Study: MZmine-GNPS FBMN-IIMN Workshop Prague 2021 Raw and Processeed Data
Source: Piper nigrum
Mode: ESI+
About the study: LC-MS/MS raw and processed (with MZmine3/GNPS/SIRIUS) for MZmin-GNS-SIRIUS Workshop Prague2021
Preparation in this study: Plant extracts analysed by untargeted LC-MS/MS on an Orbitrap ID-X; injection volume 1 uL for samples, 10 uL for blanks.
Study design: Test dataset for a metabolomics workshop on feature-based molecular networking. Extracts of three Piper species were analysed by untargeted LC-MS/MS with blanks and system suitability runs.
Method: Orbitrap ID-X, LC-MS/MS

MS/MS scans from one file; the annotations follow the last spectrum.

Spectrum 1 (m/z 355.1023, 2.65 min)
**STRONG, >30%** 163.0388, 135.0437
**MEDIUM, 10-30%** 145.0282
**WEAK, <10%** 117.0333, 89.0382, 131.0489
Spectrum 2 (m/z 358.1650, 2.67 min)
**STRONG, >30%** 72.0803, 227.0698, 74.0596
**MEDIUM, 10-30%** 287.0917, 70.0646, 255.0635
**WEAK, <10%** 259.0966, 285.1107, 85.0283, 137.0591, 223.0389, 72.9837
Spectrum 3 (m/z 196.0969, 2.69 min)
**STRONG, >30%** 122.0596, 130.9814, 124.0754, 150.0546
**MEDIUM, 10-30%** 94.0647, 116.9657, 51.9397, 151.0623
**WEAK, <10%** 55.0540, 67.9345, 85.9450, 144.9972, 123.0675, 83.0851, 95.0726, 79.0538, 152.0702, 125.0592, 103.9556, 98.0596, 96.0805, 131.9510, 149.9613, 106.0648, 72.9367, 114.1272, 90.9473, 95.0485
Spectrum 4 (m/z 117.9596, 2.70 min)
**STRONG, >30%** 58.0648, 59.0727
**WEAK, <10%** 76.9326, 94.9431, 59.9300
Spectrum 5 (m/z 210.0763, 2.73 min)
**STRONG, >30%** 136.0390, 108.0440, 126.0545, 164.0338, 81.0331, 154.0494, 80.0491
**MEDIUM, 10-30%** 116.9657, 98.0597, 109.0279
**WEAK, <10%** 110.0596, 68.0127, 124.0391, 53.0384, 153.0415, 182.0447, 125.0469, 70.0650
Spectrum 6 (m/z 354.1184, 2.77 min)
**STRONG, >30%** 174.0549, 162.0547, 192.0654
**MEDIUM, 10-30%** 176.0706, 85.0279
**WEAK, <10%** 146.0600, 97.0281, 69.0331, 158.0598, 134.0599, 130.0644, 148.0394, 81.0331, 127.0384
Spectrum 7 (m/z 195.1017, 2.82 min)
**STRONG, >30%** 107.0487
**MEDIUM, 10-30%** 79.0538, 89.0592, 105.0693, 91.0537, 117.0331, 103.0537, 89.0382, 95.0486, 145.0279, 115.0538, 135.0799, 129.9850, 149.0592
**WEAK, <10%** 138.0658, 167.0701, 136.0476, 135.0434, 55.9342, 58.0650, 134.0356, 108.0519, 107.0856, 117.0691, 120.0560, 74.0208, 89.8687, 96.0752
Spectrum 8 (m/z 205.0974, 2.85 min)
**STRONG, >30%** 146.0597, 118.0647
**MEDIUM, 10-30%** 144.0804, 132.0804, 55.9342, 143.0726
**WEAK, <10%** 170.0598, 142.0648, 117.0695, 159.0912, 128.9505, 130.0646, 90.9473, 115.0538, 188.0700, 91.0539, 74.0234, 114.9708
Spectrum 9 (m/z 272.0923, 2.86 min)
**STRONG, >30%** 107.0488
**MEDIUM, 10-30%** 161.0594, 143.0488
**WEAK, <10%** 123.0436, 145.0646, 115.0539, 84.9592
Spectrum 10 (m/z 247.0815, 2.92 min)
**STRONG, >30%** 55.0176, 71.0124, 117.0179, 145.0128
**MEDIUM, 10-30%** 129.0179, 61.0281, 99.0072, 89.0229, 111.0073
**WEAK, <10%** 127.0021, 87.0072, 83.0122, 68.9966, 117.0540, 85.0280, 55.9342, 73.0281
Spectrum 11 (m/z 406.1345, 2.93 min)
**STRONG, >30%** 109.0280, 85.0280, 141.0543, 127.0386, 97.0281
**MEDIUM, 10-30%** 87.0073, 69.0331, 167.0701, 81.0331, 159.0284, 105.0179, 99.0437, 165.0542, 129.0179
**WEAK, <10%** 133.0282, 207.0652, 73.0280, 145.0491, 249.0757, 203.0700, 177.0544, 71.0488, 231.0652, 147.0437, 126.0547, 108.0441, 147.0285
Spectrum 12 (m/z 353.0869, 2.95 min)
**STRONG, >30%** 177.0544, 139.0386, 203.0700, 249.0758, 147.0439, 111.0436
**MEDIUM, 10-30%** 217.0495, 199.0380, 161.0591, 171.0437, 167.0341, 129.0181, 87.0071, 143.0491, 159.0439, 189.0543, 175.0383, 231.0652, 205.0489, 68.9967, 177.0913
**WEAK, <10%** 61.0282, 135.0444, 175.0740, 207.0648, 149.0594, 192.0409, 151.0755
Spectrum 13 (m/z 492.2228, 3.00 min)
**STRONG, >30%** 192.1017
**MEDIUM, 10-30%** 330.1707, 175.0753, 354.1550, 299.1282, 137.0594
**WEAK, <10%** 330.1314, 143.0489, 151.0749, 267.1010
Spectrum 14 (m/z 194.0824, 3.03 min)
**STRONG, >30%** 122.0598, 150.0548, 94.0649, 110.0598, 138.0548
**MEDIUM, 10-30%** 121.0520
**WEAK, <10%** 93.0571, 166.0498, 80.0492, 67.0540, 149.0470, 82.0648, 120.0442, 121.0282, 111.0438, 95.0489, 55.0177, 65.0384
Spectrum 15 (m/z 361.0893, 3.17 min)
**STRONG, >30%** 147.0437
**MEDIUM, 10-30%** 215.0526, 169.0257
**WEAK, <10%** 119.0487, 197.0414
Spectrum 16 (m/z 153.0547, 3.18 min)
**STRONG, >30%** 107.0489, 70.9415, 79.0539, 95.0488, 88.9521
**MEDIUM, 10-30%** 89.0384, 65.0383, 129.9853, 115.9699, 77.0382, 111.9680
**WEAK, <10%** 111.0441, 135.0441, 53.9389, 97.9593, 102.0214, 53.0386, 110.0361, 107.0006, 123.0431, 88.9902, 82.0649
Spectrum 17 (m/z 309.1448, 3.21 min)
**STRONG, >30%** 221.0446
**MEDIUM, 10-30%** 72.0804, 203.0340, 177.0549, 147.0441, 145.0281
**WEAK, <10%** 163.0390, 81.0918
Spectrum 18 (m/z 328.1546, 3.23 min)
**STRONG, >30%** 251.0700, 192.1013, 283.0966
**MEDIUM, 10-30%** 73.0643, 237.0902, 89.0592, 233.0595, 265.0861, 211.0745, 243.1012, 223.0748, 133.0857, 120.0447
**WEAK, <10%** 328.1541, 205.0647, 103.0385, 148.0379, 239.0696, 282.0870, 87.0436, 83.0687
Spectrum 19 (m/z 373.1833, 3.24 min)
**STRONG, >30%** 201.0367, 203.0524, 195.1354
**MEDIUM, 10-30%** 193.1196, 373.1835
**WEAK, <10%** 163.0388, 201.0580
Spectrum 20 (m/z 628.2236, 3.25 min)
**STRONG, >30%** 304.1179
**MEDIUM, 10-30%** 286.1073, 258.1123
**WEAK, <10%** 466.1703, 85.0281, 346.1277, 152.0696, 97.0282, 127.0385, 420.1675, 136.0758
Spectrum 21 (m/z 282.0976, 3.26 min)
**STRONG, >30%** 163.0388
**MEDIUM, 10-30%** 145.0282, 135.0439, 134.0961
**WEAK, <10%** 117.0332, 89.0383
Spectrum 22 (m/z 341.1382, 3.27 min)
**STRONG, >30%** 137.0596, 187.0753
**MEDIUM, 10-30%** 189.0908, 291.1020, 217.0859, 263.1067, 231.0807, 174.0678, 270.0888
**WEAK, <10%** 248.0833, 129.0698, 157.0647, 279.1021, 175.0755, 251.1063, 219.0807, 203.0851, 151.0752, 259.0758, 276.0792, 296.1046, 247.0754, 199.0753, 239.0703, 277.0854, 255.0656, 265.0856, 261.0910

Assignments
1 (355.1023): [M+H]+ of Chlorogenic Acid (C16H18O9); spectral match. O=C(C=Cc1ccc(O)c(O)c1)OC1CC(O)(C(=O)O)CC(O)C1O Could also be Cryptochlorogenic acid (O=C(C=Cc1ccc(O)c(O)c1)OC1C(O)CC(O)(C(=O)O)CC1O).
Annotated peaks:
  m/z 89.0382 C7H5+
  m/z 117.0333 C8H5O+
  m/z 135.0437 C8H7O2+
  m/z 145.0282 C9H5O2+
  m/z 163.0388 C9H7O3+ loss of C7H12O6
2 (358.1650): Best ion formula, uncertain: C20H24NO5+. Confidence 0.76.
Annotated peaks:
  m/z 70.0646 C4H8N+
  m/z 72.0803 C4H10N+
  m/z 74.0596 C3H8NO+
  m/z 85.0283 C4H5O2+
  m/z 137.0591 C8H9O2+
  m/z 227.0698 C14H11O3+ loss of C6H13NO2
  m/z 255.0635 C15H11O4+ loss of C5H13NO
  m/z 259.0966 C15H15O4+ loss of C5H9NO
  m/z 285.1107 C17H17O4+ loss of C3H7NO
3 (196.0969): Ion formula C10H14NO3+; adduct and structure open.
Annotated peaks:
  m/z 55.0540 C4H7+ loss of C6H7NO3
  m/z 79.0538 C6H7+ loss of C4H7NO3
  m/z 83.0851 C6H11+ loss of C4H3NO3
  m/z 94.0647 C6H8N+ loss of C4H6O3
  m/z 95.0485 C6H7O+ loss of C4H7NO2
  m/z 96.0805 C6H10N+ loss of C4H4O3
  m/z 98.0596 C5H8NO+ loss of C5H6O2
  m/z 106.0648 C7H8N+ loss of C3H6O3
  m/z 122.0596 C7H8NO+ loss of C3H6O2
  m/z 124.0754 C7H10NO+ loss of C3H4O2
  m/z 125.0592 C7H9O2+ loss of C3H5NO
  m/z 150.0546 C8H8NO2+ loss of C2H6O
  m/z 151.0623 C8H9NO2+•
  m/z 152.0702 C8H10NO2+ loss of C2H4O
Possible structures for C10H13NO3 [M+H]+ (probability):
  1-ethoxy-6-methyl-1,3-dihydrofuro[3,4-c]pyridin-7-ol, CCOC1OCc2cnc(C)c(O)c21, p=10%
  none of these, p=90%
4 (117.9596): No confident match or formula.
5 (210.0763): Ion formula C10H12NO4+; adduct and structure open.
Annotated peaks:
  m/z 53.0384 C4H5+ loss of C6H7NO4
  m/z 68.0127 C3H2NO+ loss of C7H10O3
  m/z 80.0491 C5H6N+ loss of C5H6O4
  m/z 81.0331 C5H5O+ loss of C5H7NO3
  m/z 98.0597 C5H8NO+ loss of C5H4O3
  m/z 108.0440 C6H6NO+ loss of C4H6O3
  m/z 109.0279 C6H5O2+ loss of C4H7NO2
  m/z 110.0596 C6H8NO+ loss of C4H4O3
  m/z 124.0391 C6H6NO2+ loss of C4H6O2
  m/z 126.0545 C6H8NO2+ loss of C4H4O2
  m/z 136.0390 C7H6NO2+ loss of C3H6O2
  m/z 154.0494 C7H8NO3+ loss of C3H4O
  m/z 164.0338 C8H6NO3+ loss of C2H6O
  m/z 182.0447 C8H8NO4+ loss of C2H4
6 (354.1184): Ion formula C16H20NO8+; adduct and structure open.
Annotated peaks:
  m/z 69.0331 C4H5O+
  m/z 85.0279 C4H5O2+
  m/z 97.0281 C5H5O2+
  m/z 130.0644 C9H8N+
  m/z 134.0599 C8H8NO+
  m/z 146.0600 C9H8NO+
  m/z 148.0394 C8H6NO2+
  m/z 158.0598 C10H8NO+ loss of C6H12O7
  m/z 162.0547 C9H8NO2+ loss of C7H12O6
  m/z 174.0549 C10H8NO2+ loss of C6H12O6
  m/z 176.0706 C10H10NO2+ loss of C6H10O6
  m/z 192.0654 C10H10NO3+ loss of C6H10O5
7 (195.1017): C11H15O3+; most likely C11H14O3 as [M+H]+. No structure assigned. Confidence 0.95.
Annotated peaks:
  m/z 79.0538 C6H7+ loss of C5H8O3
  m/z 89.0382 C7H5+ loss of C4H10O3
  m/z 91.0537 C7H7+ loss of C4H8O3
  m/z 95.0486 C6H7O+ loss of C5H8O2
  m/z 103.0537 C8H7+ loss of C3H8O3
  m/z 105.0693 C8H9+ loss of C3H6O3
  m/z 107.0487 C7H7O+ loss of C4H8O2
  m/z 107.0856 C8H11+ loss of C3H4O3
  m/z 115.0538 C9H7+ loss of C2H8O3
  m/z 117.0331 C8H5O+ loss of C3H10O2
  m/z 117.0691 C9H9+ loss of C2H6O3
  m/z 135.0434 C8H7O2+ loss of C3H8O
  m/z 135.0799 C9H11O+ loss of C2H4O2
  m/z 149.0592 C9H9O2+ loss of C2H6O
  m/z 167.0701 C9H11O3+ loss of C2H4
8 (205.0974): Level 2: Tryptophan | C11H12N2O2 | [M+H]+ | NC(Cc1c[nH]c2ccccc12)C(=O)O.
Annotated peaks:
  m/z 74.0234 C2H4NO2+ loss of C9H9N
  m/z 91.0539 C7H7+ loss of C4H6N2O2
  m/z 115.0538 C9H7+ loss of C2H6N2O2
  m/z 117.0695 C9H9+ loss of C2H4N2O2
  m/z 118.0647 C8H8N+ from *c1c[nH]c2ccccc12
  m/z 130.0646 C9H8N+ indolylmethyl (quinolinium)
  m/z 132.0804 C9H10N+ from *Cc1c[nH]c2ccccc12
  m/z 142.0648 C10H8N+ loss of CH5NO2
  m/z 143.0726 C10H9N+•
  m/z 144.0804 C10H10N+ loss of CH3NO2
  m/z 146.0597 C9H8NO+ loss of C2H5NO
  m/z 159.0912 C10H11N2+ tryptophan immonium
  m/z 170.0598 C11H8NO+ loss of H2O + NH3
  m/z 188.0700 C11H10NO2+ loss of NH3
9 (272.0923): Ion formula C15H14NO4+; adduct and structure open.
Annotated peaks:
  m/z 107.0488 C7H7O+ loss of C8H7NO3
  m/z 115.0539 C9H7+ loss of C6H7NO4
  m/z 123.0436 C7H7O2+ loss of C8H7NO2
  m/z 143.0488 C10H7O+ loss of C5H7NO3
  m/z 145.0646 C10H9O+ loss of C5H5NO3
  m/z 161.0594 C10H9O2+ loss of C5H5NO2
10 (247.0815): C10H15O7+; most likely C10H14O7 as [M+H]+. No structure assigned. Confidence 0.97.
Annotated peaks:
  m/z 55.0176 C3H3O+ loss of C7H12O6
  m/z 61.0281 C2H5O2+ loss of C8H10O5
  m/z 68.9966 C3HO2+ loss of C7H14O5
  m/z 71.0124 C3H3O2+ loss of C7H12O5
  m/z 83.0122 C4H3O2+ loss of C6H12O5
  m/z 87.0072 C3H3O3+ loss of C7H12O4
  m/z 89.0229 C3H5O3+ loss of C7H10O4
  m/z 99.0072 C4H3O3+ loss of C6H12O4
  m/z 111.0073 C5H3O3+ loss of C5H12O4
  m/z 117.0179 C4H5O4+ loss of C6H10O3
  m/z 117.0540 C5H9O3+ loss of C5H6O4
  m/z 127.0021 C5H3O4+ loss of C5H12O3
  m/z 129.0179 C5H5O4+ loss of C5H10O3
  m/z 145.0128 C5H5O5+ loss of C5H10O2
Possible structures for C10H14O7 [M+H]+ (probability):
  diethyl (2S,3R)-3-hydroxy-5-oxooxolane-2,3-dicarboxylate, CCOC(=O)C1OC(=O)CC1(O)C(=O)OCC, p=17%
  diethyl 5-oxo-1,4-dioxane-2,3-dicarboxylate, CCOC(=O)C1OCC(=O)OC1C(=O)OCC, p=17%
  CCOC(=O)C1CC(O)(C(=O)OCC)C(=O)O1 (in silico), p=7%
  none of these, p=59%
11 (406.1345): C16H24NO11+; most likely C16H20O11 as [M+NH4]+. No structure assigned. Likely class: Organooxygen compounds. Confidence 0.96.
Annotated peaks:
  m/z 69.0331 C4H5O+
  m/z 71.0488 C4H7O+
  m/z 73.0280 C3H5O2+
  m/z 81.0331 C5H5O+
  m/z 85.0280 C4H5O2+
  m/z 87.0073 C3H3O3+
  m/z 97.0281 C5H5O2+
  m/z 99.0437 C5H7O2+
  m/z 105.0179 C3H5O4+
  m/z 109.0280 C6H5O2+
  m/z 127.0386 C6H7O3+
  m/z 129.0179 C5H5O4+
  m/z 133.0282 C8H5O2+
  m/z 141.0543 C7H9O3+
  m/z 145.0491 C6H9O4+
  m/z 147.0437 C9H7O2+
  m/z 159.0284 C6H7O5+
  m/z 165.0542 C9H9O3+
  m/z 167.0701 C9H11O3+
  m/z 177.0544 C10H9O3+
  m/z 203.0700 C12H11O3+
  m/z 207.0652 C11H11O4+ loss of C5H13NO7
  m/z 231.0652 C13H11O4+ loss of C3H13NO7
  m/z 249.0757 C13H13O5+ loss of C3H11NO6
Possible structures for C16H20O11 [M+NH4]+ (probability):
  COc1cc(OC2OC(COC(=O)CC(=O)O)C(O)C(O)C2O)ccc1O (in silico), p=13%
  none of these, p=87%
12 (353.0869): C16H17O9+; most likely C16H16O9 as [M+H]+. No structure assigned.
Annotated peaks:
  m/z 61.0282 C2H5O2+
  m/z 68.9967 C3HO2+
  m/z 87.0071 C3H3O3+
  m/z 111.0436 C6H7O2+
  m/z 129.0181 C5H5O4+
  m/z 135.0444 C8H7O2+
  m/z 139.0386 C7H7O3+
  m/z 143.0491 C10H7O+
  m/z 147.0439 C9H7O2+
  m/z 149.0594 C9H9O2+
  m/z 151.0755 C9H11O2+
  m/z 159.0439 C10H7O2+ loss of C6H10O7
  m/z 161.0591 C10H9O2+ loss of C6H8O7
  m/z 167.0341 C8H7O4+ loss of C8H10O5
  m/z 171.0437 C11H7O2+ loss of C5H10O7
  m/z 175.0383 C10H7O3+ loss of C6H10O6
  m/z 175.0740 C11H11O2+ loss of C5H6O7
  m/z 177.0544 C10H9O3+ loss of C6H8O6
  m/z 177.0913 C11H13O2+ loss of C5H4O7
  m/z 189.0543 C11H9O3+ loss of C5H8O6
  m/z 199.0380 C12H7O3+ loss of C4H10O6
  m/z 203.0700 C12H11O3+ loss of C4H6O6
  m/z 205.0489 C11H9O4+ loss of C5H8O5
  m/z 207.0648 C11H11O4+ loss of C5H6O5
  m/z 217.0495 C12H9O4+ loss of C4H8O5
  m/z 231.0652 C13H11O4+ loss of C3H6O5
  m/z 249.0758 C13H13O5+ loss of C3H4O4
13 (492.2228): C25H34NO9+; most likely C25H33NO9 as [M+H]+. No structure assigned. Likely class: Isoquinolines and derivatives.
Annotated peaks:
  m/z 137.0594 C8H9O2+
  m/z 143.0489 C10H7O+
  m/z 151.0749 C9H11O2+
  m/z 175.0753 C11H11O2+
  m/z 192.1017 C11H14NO2+
  m/z 330.1314 C18H20NO5+ loss of C7H14O4
  m/z 354.1550 C17H24NO7+ loss of C8H10O2
14 (194.0824): Ion formula C10H12NO3+; adduct and structure open. Confidence 0.99.
Annotated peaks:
  m/z 67.0540 C5H7+ loss of C5H5NO3
  m/z 80.0492 C5H6N+ loss of C5H6O3
  m/z 82.0648 C5H8N+ loss of C5H4O3
  m/z 94.0649 C6H8N+ loss of C4H4O3
  m/z 110.0598 C6H8NO+ loss of C4H4O2
  m/z 120.0442 C7H6NO+ loss of C3H6O2
  m/z 121.0282 C7H5O2+ loss of C3H7NO
  m/z 121.0520 C7H7NO+•
  m/z 122.0598 C7H8NO+ loss of C3H4O2
  m/z 138.0548 C7H8NO2+ loss of C3H4O
  m/z 150.0548 C8H8NO2+ loss of C2H4O
  m/z 166.0498 C8H8NO3+ loss of C2H4
15 (361.0893): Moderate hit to 1,3,4-trihydroxy-5-[(E)-3-(4-hydroxyphenyl)prop-2-enoyl]oxycyclohexane-1-carboxylic acid, O=C(C=Cc1ccc(O)cc1)OC1CC(O)(C(=O)O)CC(O)C1O; C16H18O8 as [M+Na]+. The formula is firmer than the structure.
Annotated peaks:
  m/z 119.0487 C8H7O+
  m/z 147.0437 C9H7O2+
  m/z 169.0257 C9H6NaO2+ loss of C7H12O6
  m/z 197.0414 C7H10NaO5+ loss of C9H8O3
  m/z 215.0526 C7H12NaO6+ loss of C9H6O2
16 (153.0547): C8H9O3+; most likely C8H8O3 as [M+H]+. No structure assigned.
Annotated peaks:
  m/z 53.0386 C4H5+ loss of C4H4O3
  m/z 65.0383 C5H5+ loss of C3H4O3
  m/z 77.0382 C6H5+ loss of C2H4O3
  m/z 79.0539 C6H7+ loss of C2H2O3
  m/z 89.0384 C7H5+ loss of CH2O2 + H2O
  m/z 95.0488 C6H7O+ loss of C2H2O2
  m/z 107.0489 C7H7O+ loss of CH2O2
  m/z 111.0441 C6H7O2+ loss of C2H2O
  m/z 135.0441 C8H7O2+ loss of H2O
Possible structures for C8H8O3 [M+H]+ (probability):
  2',3'-Dihydroxyacetophenone, CC(=O)c1cccc(O)c1O, p=47%
  2',4'-dihydroxyacetophenone, CC(=O)c1ccc(O)cc1O, p=16%
  2,6-dihydroxyacetophenone, CC(=O)c1c(O)cccc1O, p=5%
  3',4'-Dihydroxyacetophenone, CC(=O)c1ccc(O)c(O)c1, p=4%
  5-acetyl-6-methylpyran-2-one, CC(=O)c1ccc(=O)oc1C, p=4%
  none of these, p=24%
17 (309.1448): C15H21N2O5+; most likely C15H20N2O5 as [M+H]+. No structure assigned. Confidence 0.94.
Annotated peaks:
  m/z 72.0804 C4H10N+
  m/z 145.0281 C9H5O2+ loss of C6H16N2O3
  m/z 147.0441 C9H7O2+ loss of C6H14N2O3
  m/z 163.0390 C9H7O3+ loss of C6H14N2O2
  m/z 177.0549 C10H9O3+ loss of C5H12N2O2
  m/z 221.0446 C11H9O5+ loss of C4H12N2
18 (328.1546): Ion formula C19H22NO4+; adduct and structure open. Confidence 1.00.
Annotated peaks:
  m/z 73.0643 C4H9O+
  m/z 87.0436 C4H7O2+
  m/z 103.0385 C4H7O3+
  m/z 120.0447 C7H6NO+
  m/z 148.0379 C8H6NO2+ loss of C11H16O2
  m/z 192.1013 C11H14NO2+ loss of C8H8O2
  m/z 211.0745 C14H11O2+ loss of C5H11NO2
  m/z 223.0748 C15H11O2+ loss of C4H11NO2
  m/z 233.0595 C16H9O2+ loss of C3H13NO2
  m/z 237.0902 C16H13O2+ loss of C3H9NO2
  m/z 239.0696 C15H11O3+ loss of C4H11NO
  m/z 243.1012 C15H15O3+ loss of C4H7NO
  m/z 251.0700 C16H11O3+ loss of C3H11NO
  m/z 265.0861 C17H13O3+ loss of C2H9NO
  m/z 283.0966 C17H15O4+ loss of C2H7N
  m/z 328.1541 precursor
19 (373.1833): C16H30NaO8+; most likely C16H30O8 as [M+Na]+. No structure assigned. Likely class: Fatty Acyls. Confidence 1.00.
Annotated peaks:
  m/z 163.0388 C9H7O3+
  m/z 193.1196 C10H18NaO2+ loss of C6H12O6
  m/z 195.1354 C10H20NaO2+ loss of C6H10O6
  m/z 201.0367 C6H10NaO6+ loss of C10H20O2
  m/z 203.0524 C6H12NaO6+ loss of C10H18O2
  m/z 373.1835 precursor
20 (628.2236): C28H38NO15+; most likely C28H37NO15 as [M+H]+. No structure assigned. Confidence 0.96.
Annotated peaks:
  m/z 85.0281 C4H5O2+
  m/z 152.0696 C8H10NO2+
  m/z 258.1123 C15H16NO3+
  m/z 286.1073 C16H16NO4+
  m/z 304.1179 C16H18NO5+
  m/z 346.1277 C18H20NO6+
  m/z 466.1703 C22H28NO10+ loss of C6H10O5
21 (282.0976): C13H16NO6+; most likely C13H15NO6 as [M+H]+. No structure assigned.
Annotated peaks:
  m/z 89.0383 C7H5+ loss of C6H11NO6
  m/z 117.0332 C8H5O+ loss of C5H11NO5
  m/z 134.0961 C9H12N+ loss of C4H4O6
  m/z 135.0439 C8H7O2+ loss of C5H9NO4
  m/z 145.0282 C9H5O2+ loss of C4H11NO4
  m/z 163.0388 C9H7O3+ loss of C4H9NO3
Possible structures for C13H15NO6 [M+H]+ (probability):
  O-Caffeoylhomoserine, NC(CCOC(=O)C=Cc1ccc(O)c(O)c1)C(=O)O, p=11%
  CC(O)C(NC(=O)C=Cc1ccc(O)c(O)c1)C(=O)O (in silico), p=5%
  none of these, p=84%
22 (341.1382): Ion formula C20H21O5+; adduct and structure open.
Annotated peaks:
  m/z 129.0698 C10H9+
  m/z 137.0596 C8H9O2+
  m/z 151.0752 C9H11O2+ loss of C11H10O3
  m/z 157.0647 C11H9O+ loss of C9H12O4
  m/z 174.0678 C11H10O2+•
  m/z 175.0755 C11H11O2+ loss of C9H10O3
  m/z 187.0753 C12H11O2+ loss of C8H10O3
  m/z 189.0908 C12H13O2+ loss of C8H8O3
  m/z 199.0753 C13H11O2+ loss of C7H10O3
  m/z 203.0851 C16H11+ loss of C4H10O5
  m/z 217.0859 C13H13O3+ loss of C7H8O2
  m/z 219.0807 C16H11O+ loss of C4H10O4
  m/z 231.0807 C17H11O+ loss of C3H10O4
  m/z 247.0754 C17H11O2+ loss of C3H10O3
  m/z 251.1063 C17H15O2+ loss of C3H6O3
  m/z 263.1067 C18H15O2+ loss of C2H6O3
  m/z 270.0888 C16H14O4+•
